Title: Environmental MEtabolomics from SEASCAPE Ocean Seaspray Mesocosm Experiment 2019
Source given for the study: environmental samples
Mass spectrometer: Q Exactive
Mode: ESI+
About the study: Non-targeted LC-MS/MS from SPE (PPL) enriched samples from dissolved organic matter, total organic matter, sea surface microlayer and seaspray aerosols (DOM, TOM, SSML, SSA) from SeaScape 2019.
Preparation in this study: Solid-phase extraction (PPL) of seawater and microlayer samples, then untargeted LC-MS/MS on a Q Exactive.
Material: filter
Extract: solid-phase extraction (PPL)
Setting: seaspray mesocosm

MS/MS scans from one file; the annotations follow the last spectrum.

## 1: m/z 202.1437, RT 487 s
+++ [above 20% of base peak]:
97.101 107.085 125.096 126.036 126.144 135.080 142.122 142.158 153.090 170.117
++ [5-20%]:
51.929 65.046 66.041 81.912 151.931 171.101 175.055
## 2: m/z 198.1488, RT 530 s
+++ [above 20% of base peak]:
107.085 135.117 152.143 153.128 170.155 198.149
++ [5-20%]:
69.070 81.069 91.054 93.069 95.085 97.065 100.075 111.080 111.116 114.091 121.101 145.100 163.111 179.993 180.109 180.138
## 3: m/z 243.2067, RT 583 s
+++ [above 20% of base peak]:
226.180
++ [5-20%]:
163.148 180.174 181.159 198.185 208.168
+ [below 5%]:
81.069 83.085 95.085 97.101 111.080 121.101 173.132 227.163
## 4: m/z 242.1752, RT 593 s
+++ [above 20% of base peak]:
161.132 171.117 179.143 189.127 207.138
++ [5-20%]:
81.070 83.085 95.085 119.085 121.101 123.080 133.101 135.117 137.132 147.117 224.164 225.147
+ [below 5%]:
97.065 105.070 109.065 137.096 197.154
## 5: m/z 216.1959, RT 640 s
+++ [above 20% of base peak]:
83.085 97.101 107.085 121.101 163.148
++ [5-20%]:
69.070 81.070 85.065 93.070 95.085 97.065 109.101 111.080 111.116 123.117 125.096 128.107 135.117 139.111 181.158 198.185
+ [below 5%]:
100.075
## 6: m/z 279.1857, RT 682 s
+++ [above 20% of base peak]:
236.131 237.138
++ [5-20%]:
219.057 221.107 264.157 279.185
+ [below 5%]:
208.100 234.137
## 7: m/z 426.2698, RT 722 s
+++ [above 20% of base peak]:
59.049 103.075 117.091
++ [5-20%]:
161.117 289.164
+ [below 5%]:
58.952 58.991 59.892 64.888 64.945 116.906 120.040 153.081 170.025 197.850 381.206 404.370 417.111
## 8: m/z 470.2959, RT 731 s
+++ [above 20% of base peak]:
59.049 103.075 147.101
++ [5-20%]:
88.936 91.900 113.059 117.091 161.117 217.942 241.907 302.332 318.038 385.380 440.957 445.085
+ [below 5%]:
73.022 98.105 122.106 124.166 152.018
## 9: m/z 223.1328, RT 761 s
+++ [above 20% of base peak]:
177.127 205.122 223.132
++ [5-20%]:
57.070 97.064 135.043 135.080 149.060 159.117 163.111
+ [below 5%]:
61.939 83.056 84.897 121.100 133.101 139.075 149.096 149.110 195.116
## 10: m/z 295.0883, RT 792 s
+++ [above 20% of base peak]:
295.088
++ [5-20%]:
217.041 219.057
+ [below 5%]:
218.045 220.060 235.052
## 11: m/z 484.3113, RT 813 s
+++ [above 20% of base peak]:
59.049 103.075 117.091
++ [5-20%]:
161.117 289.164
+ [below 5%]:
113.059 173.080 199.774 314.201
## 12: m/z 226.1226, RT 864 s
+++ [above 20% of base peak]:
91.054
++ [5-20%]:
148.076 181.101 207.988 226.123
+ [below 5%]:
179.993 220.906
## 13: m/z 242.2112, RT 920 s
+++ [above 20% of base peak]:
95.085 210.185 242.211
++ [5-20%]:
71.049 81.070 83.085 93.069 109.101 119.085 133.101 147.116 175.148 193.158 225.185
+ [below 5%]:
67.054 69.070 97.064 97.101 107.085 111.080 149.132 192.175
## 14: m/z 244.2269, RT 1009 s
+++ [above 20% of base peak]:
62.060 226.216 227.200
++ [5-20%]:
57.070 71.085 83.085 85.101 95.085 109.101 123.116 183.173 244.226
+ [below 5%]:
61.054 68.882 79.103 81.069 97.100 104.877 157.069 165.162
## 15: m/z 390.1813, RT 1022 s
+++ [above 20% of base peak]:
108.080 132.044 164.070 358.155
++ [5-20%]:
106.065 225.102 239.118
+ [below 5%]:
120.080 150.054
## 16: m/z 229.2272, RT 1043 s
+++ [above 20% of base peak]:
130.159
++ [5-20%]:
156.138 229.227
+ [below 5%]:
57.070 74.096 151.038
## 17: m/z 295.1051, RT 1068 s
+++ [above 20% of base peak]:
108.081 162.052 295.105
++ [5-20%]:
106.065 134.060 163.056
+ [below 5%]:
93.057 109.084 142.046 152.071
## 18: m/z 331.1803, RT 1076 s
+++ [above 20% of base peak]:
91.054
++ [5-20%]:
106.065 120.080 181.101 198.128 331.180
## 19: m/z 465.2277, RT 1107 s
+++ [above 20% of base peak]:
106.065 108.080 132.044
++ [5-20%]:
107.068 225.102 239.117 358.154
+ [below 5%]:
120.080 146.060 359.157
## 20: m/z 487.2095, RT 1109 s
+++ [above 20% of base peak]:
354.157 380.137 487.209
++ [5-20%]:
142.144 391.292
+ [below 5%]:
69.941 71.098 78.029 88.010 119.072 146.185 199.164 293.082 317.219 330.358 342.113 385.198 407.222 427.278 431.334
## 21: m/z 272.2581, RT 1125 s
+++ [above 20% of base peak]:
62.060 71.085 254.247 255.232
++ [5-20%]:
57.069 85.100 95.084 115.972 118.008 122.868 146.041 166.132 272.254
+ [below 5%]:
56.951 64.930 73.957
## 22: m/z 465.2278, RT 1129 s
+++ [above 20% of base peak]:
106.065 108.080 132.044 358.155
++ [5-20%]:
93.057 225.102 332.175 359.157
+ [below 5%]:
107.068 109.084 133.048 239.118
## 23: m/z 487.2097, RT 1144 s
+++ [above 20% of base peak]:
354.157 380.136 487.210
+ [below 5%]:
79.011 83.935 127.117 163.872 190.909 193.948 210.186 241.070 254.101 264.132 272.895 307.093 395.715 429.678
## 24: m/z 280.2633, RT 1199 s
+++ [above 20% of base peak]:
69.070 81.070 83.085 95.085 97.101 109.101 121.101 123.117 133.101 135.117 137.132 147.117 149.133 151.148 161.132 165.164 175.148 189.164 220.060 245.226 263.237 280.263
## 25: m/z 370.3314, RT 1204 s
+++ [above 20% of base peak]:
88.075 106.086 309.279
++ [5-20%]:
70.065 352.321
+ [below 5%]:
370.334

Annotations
1 (202.1437): Composition C10H20NO3+; not identified further. Estimated probability 1.00.
Annotated peaks: 97.101 C7H13+; 107.085 C8H11+ (C2H9NO3 lost); 125.096 C8H13O+ (C2H7NO2 lost); 135.080 C9H11O+ (CH9NO2 lost); 142.122 C8H16NO+ (C2H4O2 lost); 153.090 C9H13O2+ (CH7NO lost); 170.117 C9H16NO2+ (CH4O lost); 171.101 C9H15O3+ (CH5N lost)
Chance of each structure for C10H19NO3 [M+H]+: methyl 9-amino-9-oxononanoate, COC(=O)CCCCCCCC(N)=O: 43%; not listed: 57%
2 (198.1488): Composition C11H20NO2+; not identified further.
Annotated peaks: 69.070 C5H9+; 81.069 C6H9+; 91.054 C7H7+; 93.069 C7H9+; 95.085 C7H11+; 97.065 C6H9O+; 100.075 C5H10NO+ (C6H10O lost); 107.085 C8H11+ (C3H9NO2 lost); 111.080 C7H11O+ (C4H9NO lost); 111.116 C8H15+ (C3H5NO2 lost); 114.091 C6H12NO+ (C5H8O lost); 121.101 C9H13+ (C2H7NO2 lost); 135.117 C10H15+ (CH5NO2 lost); 145.100 C11H13+ (2 H2O + NH3 lost); 152.143 C10H18N+ (CH2O2 lost); 153.128 C10H17O+ (CH3NO lost); 163.111 C11H15O+ (H2O + NH3 lost); 180.138 C11H18NO+ (H2O lost); 198.149 precursor
3 (243.2067): Likely formula C13H26N2O2 ([M+H]+, ion C13H27N2O2+). Likely class: Fatty Acyls.
Annotated peaks: 163.148 C12H19+ (CH8N2O2 lost); 180.174 C12H22N+ (CH5NO2 lost); 181.159 C12H21O+ (CH6N2O lost); 198.185 C12H24NO+ (CH3NO lost); 208.168 C13H22NO+ (H2O + NH3 lost); 226.180 C13H24NO2+ (NH3 lost)
Chance of each structure for C13H26N2O2 [M+H]+: tridecanediamide, NC(=O)CCCCCCCCCCCC(N)=O: 39%; not listed: 61%
4 (242.1752): Composition C13H24NO3+; not identified further. Estimated probability 0.99.
Annotated peaks: 81.070 C6H9+; 83.085 C6H11+; 95.085 C7H11+; 97.065 C6H9O+; 105.070 C8H9+; 119.085 C9H11+; 121.101 C9H13+; 123.080 C8H11O+; 133.101 C10H13+; 135.117 C10H15+; 137.132 C10H17+; 147.117 C11H15+ (C2H9NO3 lost); 161.132 C12H17+ (CH7NO3 lost); 171.117 C13H15+ (H9NO3 lost); 179.143 C12H19O+ (CH5NO2 lost); 189.127 C13H17O+ (2 H2O + NH3 lost); 197.154 C12H21O2+ (CH3NO lost); 207.138 C13H19O2+ (H2O + NH3 lost); 224.164 C13H22NO2+ (H2O lost)
5 (216.1959): Composition C12H26NO2+; not identified further. Estimated probability 1.00.
Annotated peaks: 69.070 C5H9+; 81.070 C6H9+; 83.085 C6H11+; 85.065 C5H9O+; 93.070 C7H9+; 95.085 C7H11+; 97.065 C6H9O+; 97.101 C7H13+; 100.075 C5H10NO+; 107.085 C8H11+; 109.101 C8H13+; 111.080 C7H11O+; 111.116 C8H15+; 121.101 C9H13+ (C3H13NO2 lost); 123.117 C9H15+ (C3H11NO2 lost); 128.107 C7H14NO+ (C5H12O lost); 135.117 C10H15+ (C2H11NO2 lost); 139.111 C9H15O+ (C3H11NO lost); 163.148 C12H19+ (2 H2O + NH3 lost); 181.158 C12H21O+ (H2O + NH3 lost); 198.185 C12H24NO+ (H2O lost)
6 (279.1857): Likely formula C19H22N2 ([M+H]+, ion C19H23N2+). Estimated probability 0.90.
Annotated peaks: 221.107 C15H13N2+ (C4H10 lost); 236.131 C16H16N2+•; 237.138 C16H17N2+ (C3H6 lost); 279.185 precursor
Chance of each structure for C19H22N2 [M+H]+: CCN(c1ccc(-c2cc3ccccc3[nH]2)cc1)C(C)C (in silico): 10%; not listed: 90%
7 (426.2698): Likely formula C19H36O9 ([M+NH4]+, ion C19H40NO9+).
Annotated peaks: 59.049 C3H7O+; 103.075 C5H11O2+; 117.091 C6H13O2+; 161.117 C8H17O3+
8 (470.2959): Composition C21H44NO10+; not identified further. Estimated probability 0.97.
Annotated peaks: 59.049 C3H7O+; 103.075 C5H11O2+; 113.059 C6H9O2+; 117.091 C6H13O2+; 147.101 C7H15O3+; 152.018 C3H6NO6+; 161.117 C8H17O3+
9 (223.1328): Likely formula C13H18O3 ([M+H]+, ion C13H19O3+).
Annotated peaks: 57.070 C4H9+; 97.064 C6H9O+; 121.100 C9H13+; 133.101 C10H13+ (C3H6O3 lost); 135.080 C9H11O+ (C4H8O2 lost); 139.075 C8H11O2+ (C5H8O lost); 149.060 C9H9O2+ (C4H10O lost); 149.096 C10H13O+ (C3H6O2 lost); 159.117 C12H15+ (CH2O2 + H2O lost); 163.111 C11H15O+ (C2H4O2 lost); 177.127 C12H17O+ (CH2O2 lost); 205.122 C13H17O2+ (H2O lost); 223.132 precursor
10 (295.0883): Likely formula C18H15O2P ([M+H]+, ion C18H16O2P+). Estimated probability 0.96.
Annotated peaks: 217.041 C12H10O2P+ (C6H6 lost); 219.057 C12H12O2P+ (C6H4 lost); 295.088 precursor
Chance of each structure for C18H15O2P [M+H]+: O=P(c1ccccc1)(c1ccccc1)c1ccccc1O: 30%; Phenol, 4-(diphenylphosphinyl)-, O=P(c1ccccc1)(c1ccccc1)c1ccc(O)cc1: 17%; 3-diphenylphosphorylphenol, O=P(c1ccccc1)(c1ccccc1)c1cccc(O)c1: 6%; O=P(Oc1ccccc1)(c1ccccc1)c1ccccc1: 4%; c1ccc(P2(c3ccccc3)(c3ccccc3)OO2)cc1: 3%; not listed: 40%
11 (484.3113): Likely formula C22H42O10 ([M+NH4]+, ion C22H46NO10+). Estimated probability 0.93.
Annotated peaks: 59.049 C3H7O+; 103.075 C5H11O2+; 113.059 C6H9O2+; 117.091 C6H13O2+; 161.117 C8H17O3+; 173.080 C8H13O4+
12 (226.1226): Composition C15H16NO+; not identified further.
Annotated peaks: 91.054 C7H7+; 148.076 C9H10NO+ (C6H6 lost); 181.101 C14H13+ (CH3NO lost); 226.123 precursor
13 (242.2112): Composition C14H28NO2+; not identified further.
Annotated peaks: 67.054 C5H7+; 69.070 C5H9+; 71.049 C4H7O+; 81.070 C6H9+; 83.085 C6H11+; 93.069 C7H9+; 95.085 C7H11+; 97.064 C6H9O+; 97.101 C7H13+; 107.085 C8H11+; 109.101 C8H13+; 111.080 C7H11O+; 119.085 C9H11+; 133.101 C10H13+; 147.116 C11H15+ (C3H13NO2 lost); 149.132 C11H17+ (C3H11NO2 lost); 175.148 C13H19+ (CH9NO2 lost); 192.175 C13H22N+ (CH6O2 lost); 193.158 C13H21O+ (CH7NO lost); 210.185 C13H24NO+ (CH4O lost); 225.185 C14H25O2+ (NH3 lost); 242.211 precursor
14 (244.2269): N-lauroylethanolamine, C14H29NO2, [M+H]+, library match (level 2). SMILES CCCCCCCCCCCC(=O)NCCO Shorthand NAE 12:0. Chain isomers are possible.
Annotated peaks: 57.070 C4H9+; 62.060 C2H8NO+; 71.085 C5H11+; 81.069 C6H9+; 83.085 C6H11+; 85.101 C6H13+; 95.085 C7H11+; 97.100 C7H13+; 109.101 C8H13+; 123.116 C9H15+; 183.173 C12H23O+ (C2H7NO lost); 226.216 C14H28NO+ (H2O lost); 227.200 C14H27O2+ (NH3 lost); 244.226 precursor
15 (390.1813): Likely formula C23H23N3O3 ([M+H]+, ion C23H24N3O3+).
Annotated peaks: 106.065 C7H8N+; 108.080 C7H10N+; 132.044 C8H6NO+; 164.070 C9H10NO2+; 225.102 C14H13N2O+; 239.118 C15H15N2O+; 358.155 C22H20N3O2+ (CH4O lost)
16 (229.2272): Likely formula C13H28N2O ([M+H]+, ion C13H29N2O+).
Annotated peaks: 130.159 C8H20N+ (C5H9NO lost); 156.138 C9H18NO+ (C4H11N lost); 229.227 precursor
Chance of each structure for C13H28N2O [M+H]+: 1,1,3-tributylurea, CCCCNC(=O)N(CCCC)CCCC: 22%; not listed: 78%
17 (295.1051): Likely formula C15H13F3N2O ([M+H]+, ion C15H14F3N2O+).
Annotated peaks: 106.065 C7H8N+; 108.081 C7H10N+; 134.060 C8H8NO+; 162.052 C7H7F3N+; 295.105 precursor
Chance of each structure for C15H13F3N2O [M+H]+: 1-(4-methylphenyl)-3-[3-(trifluoromethyl)phenyl]urea, Cc1ccc(NC(=O)Nc2cccc(C(F)(F)F)c2)cc1: 48%; 1-(2-methylphenyl)-3-[3-(trifluoromethyl)phenyl]urea, Cc1ccccc1NC(=O)Nc1cccc(C(F)(F)F)c1: 9%; not listed: 43%
18 (331.1803): Likely formula C22H22N2O ([M+H]+, ion C22H23N2O+). Estimated probability 0.97.
Annotated peaks: 91.054 C7H7+; 106.065 C7H8N+; 120.080 C8H10N+; 181.101 C14H13+; 198.128 C14H16N+; 331.180 precursor
19 (465.2277): Likely formula C29H28N4O2 ([M+H]+, ion C29H29N4O2+).
Annotated peaks: 106.065 C7H8N+; 108.080 C7H10N+; 132.044 C8H6NO+; 225.102 C14H13N2O+; 239.117 C15H15N2O+; 358.154 C22H20N3O2+
Chance of each structure for C29H28N4O2 [M+H]+: Cc1ccc(NC(=O)Nc2ccc(Cc3ccc(NC(=O)Nc4ccc(C)cc4)cc3)cc2)cc1: 30%; Cc1cccc(NC(=O)Nc2ccc(Cc3ccc(NC(=O)Nc4cccc(C)c4)cc3)cc2)c1: 22%; Cc1ccccc1NC(=O)Nc1ccc(Cc2ccc(NC(=O)Nc3ccccc3C)cc2)cc1: 7%; not listed: 41%
20 (487.2095): Likely formula C29H28N4O2 ([M+Na]+, ion C29H28N4NaO2+). Likely class: Benzene and substituted derivatives. This ion alone may not settle the call. Estimated probability 0.91.
Annotated peaks: 354.157 C21H21N3NaO+; 380.137 C22H19N3NaO2+; 407.222 C27H27N4+ (C2HNaO2 lost); 487.209 precursor
21 (272.2581): NAE 14:0, C16H33NO2, [M+H]+; N-acylethanolamine by its class-specific fragments.
Annotated peaks: 57.069 C4H9+; 62.060 C2H8NO+; 71.085 C5H11+; 85.100 C6H13+; 254.247 C16H32NO+ (H2O lost); 255.232 C16H31O2+ (NH3 lost)
22 (465.2278): Likely formula C29H28N4O2 ([M+H]+, ion C29H29N4O2+).
Annotated peaks: 106.065 C7H8N+; 108.080 C7H10N+; 132.044 C8H6NO+; 225.102 C14H13N2O+; 332.175 C21H22N3O+; 358.155 C22H20N3O2+
Chance of each structure for C29H28N4O2 [M+H]+: Cc1ccc(NC(=O)Nc2ccc(Cc3ccc(NC(=O)Nc4ccc(C)cc4)cc3)cc2)cc1: 30%; Cc1cccc(NC(=O)Nc2ccc(Cc3ccc(NC(=O)Nc4cccc(C)c4)cc3)cc2)c1: 22%; Cc1ccccc1NC(=O)Nc1ccc(Cc2ccc(NC(=O)Nc3ccccc3C)cc2)cc1: 7%; not listed: 41%
23 (487.2097): Likely formula C29H28N4O2 ([M+Na]+, ion C29H28N4NaO2+). This ion alone may not settle the call. Estimated probability 0.92.
Annotated peaks: 354.157 C21H21N3NaO+; 380.136 C22H19N3NaO2+; 487.210 precursor
24 (280.2633): Composition C18H34NO+; not identified further.
Annotated peaks: 69.070 C5H9+; 81.070 C6H9+; 83.085 C6H11+; 95.085 C7H11+; 97.101 C7H13+; 109.101 C8H13+; 121.101 C9H13+; 123.117 C9H15+; 133.101 C10H13+; 135.117 C10H15+; 137.132 C10H17+; 147.117 C11H15+; 149.133 C11H17+; 151.148 C11H19+; 165.164 C12H21+; 245.226 C18H29+ (H2O + NH3 lost); 263.237 C18H31O+ (NH3 lost); 280.263 precursor
25 (370.3314): C22H43NO3, [M+H]+: FA 18:1 amide of diethanolamine or an isomer (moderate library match).
Annotated peaks: 70.065 C4H8N+; 88.075 C4H10NO+; 106.086 C4H12NO2+; 309.279 C20H37O2+ (C2H7NO lost); 352.321 C22H42NO2+ (H2O lost); 370.334 precursor
